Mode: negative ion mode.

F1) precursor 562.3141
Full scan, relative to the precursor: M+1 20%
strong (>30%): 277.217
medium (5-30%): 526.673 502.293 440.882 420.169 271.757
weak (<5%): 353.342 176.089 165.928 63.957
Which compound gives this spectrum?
lysophosphatidylcholine; LPC 18:3; C26H48NO7P; [M+HCOO]-. The chain is known only by its carbons and double bonds. It comes off at 4.5 min. Energy setting: 30.
Assigned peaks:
  502.293 = C25H45NO7P-
  277.217 = C18H29O2-

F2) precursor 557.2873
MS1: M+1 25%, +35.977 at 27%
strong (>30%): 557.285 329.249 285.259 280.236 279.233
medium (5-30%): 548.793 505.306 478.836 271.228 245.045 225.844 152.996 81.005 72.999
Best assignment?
LPG 22:5, C28H47O9P, [M-H]-; lysophosphatidylglycerol by its class-specific fragments. It comes off at 5.4 min. Energy setting: 30.
Assigned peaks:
  557.285 = precursor
  329.249 = C22H33O2-
  285.259 = C21H33-
  279.233 = C18H31O2-
  271.228 = C16H31O3-
  245.045 = C13H9O5-
  152.996 = C3H6O5P-

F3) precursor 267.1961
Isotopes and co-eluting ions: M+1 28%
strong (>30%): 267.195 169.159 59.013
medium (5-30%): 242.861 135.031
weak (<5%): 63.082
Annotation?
Composition C16H27O3-; not identified further. Estimated probability 0.95. It comes off at 5.5 min. Energy setting: 30.
Assigned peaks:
  267.195 = precursor
  169.159 = C11H21O-
  59.013 = C2H3O2-

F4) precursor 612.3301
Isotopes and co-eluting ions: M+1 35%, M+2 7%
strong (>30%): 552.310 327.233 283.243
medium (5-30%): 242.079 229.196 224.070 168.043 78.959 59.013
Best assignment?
Fragments are those of a lysophosphatidylcholine. Mass fits LPC 22:6, C30H50NO7P, as [M+HCOO]-. Double-bond position and branching are not determined. It comes off at 5.1 min. Energy setting: 30.
Assigned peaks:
  552.310 = C29H47NO7P-
  327.233 = C22H31O2-
  283.243 = C21H31-
  242.079 = C7H17NO6P-
  229.196 = C17H25-
  224.070 = C7H15NO5P-
  168.043 = C4H11NO4P-
  78.959 = O3P-
  59.013 = C2H3O2-

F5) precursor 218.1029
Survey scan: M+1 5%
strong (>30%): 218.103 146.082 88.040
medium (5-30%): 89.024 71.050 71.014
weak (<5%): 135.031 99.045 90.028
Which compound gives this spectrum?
[M-H]-, C9H17NO5, CC(C)(CO)C(O)C(=O)NCCC(=O)O, pantothenic acid [level 2] A positional isomer or stereoisomer could give the same spectrum. Belongs to Organooxygen compounds. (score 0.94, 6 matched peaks). It comes off at 2.1 min. Energy setting: 30.
Assigned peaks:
  218.103 = precursor
  146.082 = C6H12NO3-
  99.045 = C5H7O2-
  88.040 = C3H6NO2-
  71.050 = C4H7O-
  71.014 = C3H3O2-

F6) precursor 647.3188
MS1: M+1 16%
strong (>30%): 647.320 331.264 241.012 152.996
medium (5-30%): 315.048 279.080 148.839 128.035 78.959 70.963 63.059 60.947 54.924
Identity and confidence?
[M-H]- of LPI 22:4, C31H53O12P (rule-based lipid annotation). The chain is known only by its carbons and double bonds. It comes off at 5.4 min. Energy setting: 30.
Assigned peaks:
  647.320 = precursor
  331.264 = C22H35O2-
  315.048 = C9H16O10P-
  241.012 = C6H10O8P-
  152.996 = C3H6O5P-
  78.959 = O3P-

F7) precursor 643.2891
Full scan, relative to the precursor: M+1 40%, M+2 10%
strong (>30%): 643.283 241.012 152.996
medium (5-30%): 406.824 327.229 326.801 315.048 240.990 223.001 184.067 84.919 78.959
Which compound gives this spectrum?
Level 3: C31H49O12P | [M-H]- | LPI 22:6 or isomer. Double-bond position and branching are not determined. (lysophosphatidylinositol). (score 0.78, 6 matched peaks). It comes off at 4.2 min. Energy setting: 30.
Assigned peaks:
  643.283 = precursor
  315.048 = C9H16O10P-
  241.012 = C6H10O8P-
  223.001 = C6H8O7P-
  152.996 = C3H6O5P-
  78.959 = O3P-

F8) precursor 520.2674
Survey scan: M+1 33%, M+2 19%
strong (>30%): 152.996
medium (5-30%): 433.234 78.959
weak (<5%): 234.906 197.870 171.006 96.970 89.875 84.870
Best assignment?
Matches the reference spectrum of LPS 18:2: C24H44NO9P, ion [M-H]-. Belongs to lysophosphatidylserine. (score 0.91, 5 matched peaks). It comes off at 4.6 min. Energy setting: 30.
Assigned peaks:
  433.234 = C21H38O7P-
  171.006 = C3H8O6P-
  152.996 = C3H6O5P-
  96.970 = H2O4P-
  78.959 = O3P-

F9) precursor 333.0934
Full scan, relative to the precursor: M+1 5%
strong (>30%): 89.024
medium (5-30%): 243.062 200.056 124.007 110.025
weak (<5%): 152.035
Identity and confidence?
Best ion formula, uncertain: C12H17N2O9-. Estimated probability 0.60. It comes off at 2.1 min. Energy setting: 30.
Assigned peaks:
  243.062 = C9H11N2O6-
  200.056 = C8H10NO5-
  110.025 = C5H4NO2-
  89.024 = C3H5O3-

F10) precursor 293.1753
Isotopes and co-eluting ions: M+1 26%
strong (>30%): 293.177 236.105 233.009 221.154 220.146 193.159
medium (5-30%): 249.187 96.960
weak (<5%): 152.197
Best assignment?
Ion C17H25O4-, likely [M-H]- of C17H26O4; structure open. Estimated probability 0.94. It comes off at 5.1 min. Energy setting: 30.
Assigned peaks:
  293.177 = precursor
  249.187 = C16H25O2-
  236.105 = C13H16O4-•
  221.154 = C14H21O2-
  220.146 = C14H20O2-•
  193.159 = C13H21O-
Candidates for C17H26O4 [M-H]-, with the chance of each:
  CC(C)(C)C1=CC(O)(CCC(=O)O)C=C(C(C)(C)C)C1=O, p=0.17
  CCOC(=O)C1=CC(O)(C(C)(C)C)C(=O)C(C(C)(C)C)=C1, p=0.04
  (3,5-ditert-butyl-4-hydroxyphenyl) 3-hydroxypropanoate, CC(C)(C)c1cc(OC(=O)CCO)cc(C(C)(C)C)c1O, p=0.04
  none of these, p=0.75

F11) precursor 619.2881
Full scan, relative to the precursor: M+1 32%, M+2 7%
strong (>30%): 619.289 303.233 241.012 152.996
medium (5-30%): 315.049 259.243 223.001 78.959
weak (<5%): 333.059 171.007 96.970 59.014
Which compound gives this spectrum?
lysophosphatidylinositol; LPI 20:4; C29H49O12P; [M-H]-. Double-bond position and branching are not determined. It comes off at 4.5 min. Energy setting: 30.
Assigned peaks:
  619.289 = precursor
  333.059 = C9H18O11P-
  315.049 = C9H16O10P-
  303.233 = C20H31O2-
  259.243 = C19H31-
  241.012 = C6H10O8P-
  223.001 = C6H8O7P-
  171.007 = C3H8O6P-
  152.996 = C3H6O5P-
  96.970 = H2O4P-
  78.959 = O3P-
  59.014 = C2H3O2-

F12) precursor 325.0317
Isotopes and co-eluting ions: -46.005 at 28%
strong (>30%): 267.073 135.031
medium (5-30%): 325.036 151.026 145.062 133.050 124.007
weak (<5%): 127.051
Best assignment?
Composition C10H11ClN4NaO5-; not identified further. This ion alone may not settle the call. Estimated probability 0.96. It comes off at 2.1 min. Energy setting: 30.
Assigned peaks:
  325.036 = precursor
  267.073 = C10H11N4O5-
  151.026 = C5H3N4O2-
  145.062 = C5H9N2O3-
  135.031 = C5H3N4O-

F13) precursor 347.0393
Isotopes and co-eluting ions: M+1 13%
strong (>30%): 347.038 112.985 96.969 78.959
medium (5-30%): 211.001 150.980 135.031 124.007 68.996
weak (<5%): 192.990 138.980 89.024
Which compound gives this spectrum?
[M-H]-, C10H13N4O8P, O=c1[nH]cnc2c1ncn2C1OC(COP(=O)(O)O)C(O)C1O, Inosine-5'-monophosphate [level 2] Stereochemistry is not determined. (Purine nucleotides). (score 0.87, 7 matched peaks). It comes off at 2.2 min. Energy setting: 30.
Assigned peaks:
  347.038 = precursor
  211.001 = C5H8O7P-
  192.990 = C5H6O6P-
  150.980 = C3H4O5P-
  138.980 = C2H4O5P-
  135.031 = C5H3N4O-
  96.969 = H2O4P- dihydrogen phosphate
  78.959 = O3P- metaphosphate

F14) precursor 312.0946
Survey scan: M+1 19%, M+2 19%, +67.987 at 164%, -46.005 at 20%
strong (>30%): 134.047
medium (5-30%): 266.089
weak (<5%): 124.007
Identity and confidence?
Composition C11H14N5O6-; not identified further. Estimated probability 1.00. It comes off at 2.0 min. Energy setting: 30.
Assigned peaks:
  266.089 = C10H12N5O4-
  134.047 = C5H4N5-

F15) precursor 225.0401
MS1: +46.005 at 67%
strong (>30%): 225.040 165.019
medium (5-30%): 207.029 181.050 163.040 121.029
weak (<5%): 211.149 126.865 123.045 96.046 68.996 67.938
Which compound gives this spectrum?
Composition C10H9O6-; not identified further. Estimated probability 1.00. It comes off at 5.0 min. Energy setting: 30.
Assigned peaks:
  225.040 = precursor
  207.029 = C10H7O5-
  181.050 = C9H9O4-
  165.019 = C8H5O4-
  163.040 = C9H7O3-
  121.029 = C7H5O2-

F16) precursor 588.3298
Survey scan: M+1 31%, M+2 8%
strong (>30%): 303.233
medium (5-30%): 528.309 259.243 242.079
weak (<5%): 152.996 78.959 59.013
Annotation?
Fragments are those of a lysophosphatidylcholine. Mass fits LPC 20:4, C28H50NO7P, as [M+HCOO]-. Double-bond position and branching are not determined. It comes off at 5.3 min. Energy setting: 30.
Assigned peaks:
  528.309 = C27H47NO7P-
  303.233 = C20H31O2-
  259.243 = C19H31-
  242.079 = C7H17NO6P-

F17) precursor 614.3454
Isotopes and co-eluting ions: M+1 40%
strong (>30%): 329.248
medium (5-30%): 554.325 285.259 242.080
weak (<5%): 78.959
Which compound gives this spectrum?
LPC 22:5, C30H52NO7P, [M+HCOO]-; lysophosphatidylcholine by its class-specific fragments. Double-bond position and branching are not determined. It comes off at 5.4 min. Energy setting: 30.
Assigned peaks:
  554.325 = C29H49NO7P-
  329.248 = C22H33O2-
  285.259 = C21H33-
  242.080 = C7H17NO6P-

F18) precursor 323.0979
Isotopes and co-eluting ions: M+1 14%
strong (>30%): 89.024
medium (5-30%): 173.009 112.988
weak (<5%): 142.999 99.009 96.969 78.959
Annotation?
Composition C12H19O10-; not identified further. Estimated probability 0.97. It comes off at 2.1 min. Energy setting: 30.
Assigned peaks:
  173.009 = C6H5O6-
  142.999 = C5H3O5-
  112.988 = C4HO4-
  89.024 = C3H5O3-

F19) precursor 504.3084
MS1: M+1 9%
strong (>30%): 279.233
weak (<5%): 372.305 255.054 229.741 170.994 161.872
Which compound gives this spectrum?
Composition C25H47NO7P-; not identified further. This ion alone may not settle the call. Estimated probability 0.96. It comes off at 5.3 min. Energy setting: 30.
Assigned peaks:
  279.233 = C18H31O2-

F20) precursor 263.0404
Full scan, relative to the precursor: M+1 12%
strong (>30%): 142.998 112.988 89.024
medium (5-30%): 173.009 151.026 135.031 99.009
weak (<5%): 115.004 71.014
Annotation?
Composition C9H11O9-; not identified further. Estimated probability 0.96. It comes off at 2.1 min. Energy setting: 30.
Assigned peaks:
  173.009 = C6H5O6-
  142.998 = C5H3O5-
  112.988 = C4HO4-
  99.009 = C4H3O3-
  89.024 = C3H5O3-
  71.014 = C3H3O2-
Candidates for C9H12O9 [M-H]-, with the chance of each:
  CC(O)C(=O)OC(O)(CO)C1OC(=O)C(O)=C1O, p=0.07
  CC(O)C(=O)OC1(CO)OC(=O)C(CO)OC1=O, p=0.07
  none of these, p=0.86

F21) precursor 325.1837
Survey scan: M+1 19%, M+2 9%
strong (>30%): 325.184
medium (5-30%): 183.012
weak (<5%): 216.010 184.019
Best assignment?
Ion C18H29O3S-, likely [M-H]- of C18H30O3S; structure open. Likely class: Benzene and substituted derivatives. Estimated probability 0.99. It comes off at 5.5 min. Energy setting: 30.
Assigned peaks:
  325.184 = precursor
  183.012 = C8H7O3S-
Candidates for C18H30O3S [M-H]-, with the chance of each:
  4-dodecan-3-ylbenzenesulfonic acid, CCCCCCCCCC(CC)c1ccc(S(=O)(=O)O)cc1, p=0.09
  4-dodecan-6-ylbenzenesulfonic acid, CCCCCCC(CCCCC)c1ccc(S(=O)(=O)O)cc1, p=0.09
  4-dodecan-2-ylbenzenesulfonic acid, CCCCCCCCCCC(C)c1ccc(S(=O)(=O)O)cc1, p=0.06
  Dodecylbenzenesulfonic acid, CCCCCCCCCCCCc1ccc(S(=O)(=O)O)cc1, p=0.05
  none of these, p=0.71

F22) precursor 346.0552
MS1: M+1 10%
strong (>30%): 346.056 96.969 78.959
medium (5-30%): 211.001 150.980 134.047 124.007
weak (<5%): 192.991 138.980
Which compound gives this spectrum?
C10H14N5O7P, seen as [M-H]-. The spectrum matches adenosine 5'-monophosphate, OP(=O)(O)OCC1OC(n2cnc3c(N)ncnc32)C(O)C1O (MSI level 2). Could also be 3'-AMP (Nc1ncnc2c1ncn2C1OC(CO)C(OP(=O)(O)O)C1O). Compound class: Nucleosides, nucleotides, and analogues > Purine nucleotides. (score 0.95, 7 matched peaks). It comes off at 2.0 min. Energy setting: 30.
Assigned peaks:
  346.056 = precursor
  211.001 = C5H8O7P-
  150.980 = C3H4O5P-
  138.980 = C2H4O5P-
  134.047 = C5H4N5-
  96.969 = H2O4P-
  78.959 = O3P-

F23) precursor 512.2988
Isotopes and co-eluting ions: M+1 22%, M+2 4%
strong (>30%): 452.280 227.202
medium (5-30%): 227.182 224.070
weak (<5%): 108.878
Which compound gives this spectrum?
Fragments are those of a lysophosphatidylcholine. Mass fits LPC 14:0, C22H46NO7P, as [M+HCOO]-. The spectrum gives chain length, not branching or attachment site. It comes off at 4.9 min. Energy setting: 30.
Assigned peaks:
  227.202 = C14H27O2-

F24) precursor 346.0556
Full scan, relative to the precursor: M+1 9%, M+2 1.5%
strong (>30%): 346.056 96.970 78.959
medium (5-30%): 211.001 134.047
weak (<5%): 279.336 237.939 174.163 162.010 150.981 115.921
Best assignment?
[M-H]- of adenosine 5'-monophosphate (C10H14N5O7P); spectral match. Nc1ncnc2c1ncn2C1OC(COP(=O)(O)O)C(O)C1O Could also be 3'-AMP (Nc1ncnc2c1ncn2C1OC(CO)C(OP(=O)(O)O)C1O). (Nucleosides, nucleotides, and analogues > Purine nucleotides). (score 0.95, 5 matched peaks). It comes off at 3.4 min. Energy setting: 30.
Assigned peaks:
  346.056 = precursor
  211.001 = C5H8O7P-
  134.047 = C5H4N5-
  96.970 = H2O4P-
  78.959 = O3P-

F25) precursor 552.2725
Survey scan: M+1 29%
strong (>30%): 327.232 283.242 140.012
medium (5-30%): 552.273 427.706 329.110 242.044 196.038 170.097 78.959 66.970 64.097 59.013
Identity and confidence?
Formula C28H44NO8P ([M-H]-), rings plus double bonds: 8. No structure assigned. It comes off at 5.4 min. Energy setting: 30.
Assigned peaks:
  552.273 = precursor
  327.232 = C22H31O2-
  283.242 = C21H31-
  242.044 = C6H13NO7P-
  196.038 = C5H11NO5P-
  170.097 = C12H12N-
  140.012 = C2H7NO4P-
  78.959 = O3P-
  59.013 = C2H3O2-

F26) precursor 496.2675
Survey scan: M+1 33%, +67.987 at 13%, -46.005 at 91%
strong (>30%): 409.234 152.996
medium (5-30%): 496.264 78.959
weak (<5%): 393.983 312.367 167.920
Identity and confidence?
Composition C22H43NO9P-; not identified further. Likely class: Glycerophospholipids. Estimated probability 1.00. It comes off at 5.6 min. Energy setting: 30.
Assigned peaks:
  496.264 = precursor
  152.996 = C3H6O5P-
  78.959 = O3P-

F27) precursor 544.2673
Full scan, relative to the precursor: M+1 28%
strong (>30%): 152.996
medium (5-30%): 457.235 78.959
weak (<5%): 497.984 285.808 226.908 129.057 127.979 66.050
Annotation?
[M-H]- of LPS 20:4, C26H44NO9P. Estimated probability 0.94. It comes off at 4.4 min. Energy setting: 30.
Assigned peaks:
  457.235 = C23H38O7P-
  152.996 = C3H6O5P-
  78.959 = O3P-

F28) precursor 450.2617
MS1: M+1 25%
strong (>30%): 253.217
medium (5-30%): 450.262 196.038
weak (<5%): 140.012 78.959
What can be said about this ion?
[M-H]- of LPE 16:1, C21H42NO7P (rule-based lipid annotation). It comes off at 5.4 min. Energy setting: 30.
Assigned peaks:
  450.262 = precursor
  253.217 = C16H29O2-
  196.038 = C5H11NO5P-

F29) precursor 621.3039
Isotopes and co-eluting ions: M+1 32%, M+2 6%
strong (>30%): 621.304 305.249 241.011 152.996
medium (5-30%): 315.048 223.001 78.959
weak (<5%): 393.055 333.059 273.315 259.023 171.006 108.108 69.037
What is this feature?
LPI 20:3, C29H51O12P, [M-H]-; lysophosphatidylinositol by its class-specific fragments. It comes off at 5.1 min. Energy setting: 30.
Assigned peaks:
  621.304 = precursor
  315.048 = C9H16O10P-
  305.249 = C20H33O2-
  241.011 = C6H10O8P-
  223.001 = C6H8O7P-
  152.996 = C3H6O5P-
  78.959 = O3P-

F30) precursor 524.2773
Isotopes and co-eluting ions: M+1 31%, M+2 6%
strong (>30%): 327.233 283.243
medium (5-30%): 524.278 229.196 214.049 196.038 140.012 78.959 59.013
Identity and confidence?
Fragments are those of a lysophosphatidylethanolamine. Mass fits LPE 22:6, C27H44NO7P, as [M-H]-. The chain is known only by its carbons and double bonds. It comes off at 5.3 min. Energy setting: 30.
Assigned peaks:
  524.278 = precursor
  327.233 = C22H31O2-
  283.243 = C21H31-
  229.196 = C17H25-
  214.049 = C5H13NO6P-
  196.038 = C5H11NO5P-
  140.012 = C2H7NO4P-
  78.959 = O3P-
  59.013 = C2H3O2-

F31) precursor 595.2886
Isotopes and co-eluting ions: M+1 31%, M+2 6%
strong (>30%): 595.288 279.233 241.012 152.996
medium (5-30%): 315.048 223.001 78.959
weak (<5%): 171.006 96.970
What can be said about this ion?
[M-H]- of LPI 18:2, C27H49O12P (rule-based lipid annotation). The chain is known only by its carbons and double bonds. It comes off at 4.6 min. Energy setting: 30.
Assigned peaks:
  595.288 = precursor
  315.048 = C9H16O10P-
  279.233 = C18H31O2-
  241.012 = C6H10O8P-
  223.001 = C6H8O7P-
  152.996 = C3H6O5P-
  78.959 = O3P-

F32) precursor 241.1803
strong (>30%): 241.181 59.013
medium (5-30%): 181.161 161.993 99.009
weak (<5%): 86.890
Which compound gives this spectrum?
Ion C14H25O3-, likely [M-H]- of C14H26O3; structure open. Estimated probability 0.91. It comes off at 5.3 min. Energy setting: 30.
Assigned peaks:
  241.181 = precursor
  99.009 = C4H3O3-
  59.013 = C2H3O2-

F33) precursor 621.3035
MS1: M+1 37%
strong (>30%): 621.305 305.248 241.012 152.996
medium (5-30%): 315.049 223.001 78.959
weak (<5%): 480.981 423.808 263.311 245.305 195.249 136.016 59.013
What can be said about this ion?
lysophosphatidylinositol; LPI 20:3; C29H51O12P; [M-H]-. Double-bond position and branching are not determined. It comes off at 5.4 min. Energy setting: 30.
Assigned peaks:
  621.305 = precursor
  315.049 = C9H16O10P-
  305.248 = C20H33O2-
  241.012 = C6H10O8P-
  223.001 = C6H8O7P-
  152.996 = C3H6O5P-
  78.959 = O3P-

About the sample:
Acquired on: Thermo Q Exactive Orbitrap
Study design: Heart lipidomics of wild type and CHCHD10 S55L heterozygous knock-in mice fed a control or high fat diet from in utero until 75 days. The study tests how high fat diet alters the heart lipid profile in mutant versus wild type mice.
Preparation in this study: Heart tissue (15 mg) extracted with 90% isopropanol, dried, reconstituted in acetonitrile/isopropanol/water with Splash Lipidomix standards. C18 reversed-phase UHPLC, Q Exactive Orbitrap, data-dependent MS/MS, positive and negative mode in separate runs.
Run type: pooled QC
Method: negative mode
Sample metadata: genotype: CHCHD10 S55L Het; treatment: Control Diet
Title: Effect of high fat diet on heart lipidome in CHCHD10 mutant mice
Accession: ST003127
